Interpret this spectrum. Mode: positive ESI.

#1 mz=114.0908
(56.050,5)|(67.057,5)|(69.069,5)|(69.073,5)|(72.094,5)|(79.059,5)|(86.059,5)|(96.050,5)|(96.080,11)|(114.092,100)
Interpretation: Composition C6H12NO+; not identified further. Confidence 0.94. tR 1030 s.
Peaks: m/z 114.092 C6H12NO+ precursor; m/z 96.080 C6H10N+ (H2O lost); m/z 86.059 C4H8NO+ (C2H4 lost); m/z 69.069 C5H9+ (CH3NO lost); m/z 56.050 C3H6N+ (C3H6O lost)
Possible structures (probability): Leucine, CC(C)CC(N)C(=O)O as [M+H-H2O]+: 0.18; Caprolactam, OC1=NCCCCC1 as [M+H]+: 0.03; other: 0.79

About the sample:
Organism or sample type: Homo sapiens
Preparation in this study: Plasma lipid extraction; UPLC (ACQUITY H-Class) coupled to TripleTOF 5600 mass spectrometer.
Sample metadata: material: plasma
Data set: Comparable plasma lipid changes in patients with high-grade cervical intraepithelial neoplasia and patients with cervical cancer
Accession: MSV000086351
